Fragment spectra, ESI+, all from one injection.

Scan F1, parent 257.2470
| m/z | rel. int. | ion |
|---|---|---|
| 89.0607 | 3 |  |
| 97.0998 | 1 | C7H13+ (loss of C9H20O2) |
| 103.0759 | 3 | C5H11O2+ (loss of C11H22) |
| 117.0918 | 1 | C6H13O2+ (loss of C10H20) |
| 139.1131 | 1 |  |
| 159.1377 | 1 | C9H19O2+ (loss of C7H14) |
| 167.1485 | 1 |  |
| 201.1862 | 1 | C12H25O2+ (loss of C4H8) |
| 237.2236 | 1 |  |
| 257.2475 | 100 | precursor |
Ion formula C16H33O2+; adduct and structure open. Class: Fatty Acyls. Possibly formed in the source. RT 7.7 min.

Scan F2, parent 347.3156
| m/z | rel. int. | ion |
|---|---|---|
| 89.0601 | 16 |  |
| 95.0848 | 46 | C7H11+ |
| 97.1023 | 15 | C7H13+ |
| 109.1019 | 17 | C8H13+ |
| 151.0973 | 29 | C6H15O4+ (loss of C14H28) |
| 235.2393 | 15 |  |
| 253.2534 | 100 | C17H33O+ (loss of C3H10O3) |
| 327.2877 | 67 |  |
| 328.2923 | 19 |  |
| 329.2911 | 13 |  |
Ion C20H43O4+, likely [M+H]+ of C20H42O4; structure open. RT 7.5 min.
Ranked candidates for C20H42O4 [M+H]+: 2-[2-(2-tetradecoxyethoxy)ethoxy]ethanol, CCCCCCCCCCCCCCOCCOCCOCCO, p=0.43; not listed, p=0.57

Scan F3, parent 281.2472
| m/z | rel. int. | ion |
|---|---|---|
| 97.1015 | 33 | C7H13+ (loss of C11H20O2) |
| 111.1166 | 23 | C8H15+ (loss of C10H18O2) |
| 175.1470 | 11 |  |
| 179.1440 | 12 | C12H19O+ (loss of C6H14O) |
| 193.1608 | 12 |  |
| 197.1543 | 12 | C12H21O2+ (loss of C6H12) |
| 245.2257 | 59 | C18H29+ (loss of 2 H2O) |
| 263.2365 | 100 | C18H31O+ (loss of H2O) |
| 264.2412 | 18 |  |
| 281.2492 | 49 | precursor |
Ion formula C18H33O2+; adduct and structure open. RT 7.4 min.

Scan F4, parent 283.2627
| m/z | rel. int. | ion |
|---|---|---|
| 157.1230 | 29 | C9H17O2+ (loss of C9H18) |
| 163.1479 | 25 |  |
| 185.1520 | 24 | C11H21O2+ (loss of C7H14) |
| 191.1807 | 25 |  |
| 209.1888 | 20 | C14H25O+ (loss of C4H10O) |
| 213.1854 | 23 | C13H25O2+ (loss of C5H10) |
| 247.2384 | 70 |  |
| 248.2461 | 21 |  |
| 265.2528 | 100 | C18H33O+ (loss of H2O) |
| 283.2652 | 47 | precursor |
Ion formula C18H35O2+; adduct and structure open. RT 7.7 min.

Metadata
Organism: Homo sapiens
Mass spectrometer: maXis
Preparation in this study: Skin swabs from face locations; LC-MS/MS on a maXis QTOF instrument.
Material: facial skin swab
Time: day 14, 84 hours after use
Treatment: Colgate facial cleanser
Project: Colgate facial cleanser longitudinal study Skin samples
Tags: Facial cleanser, skin, temporal
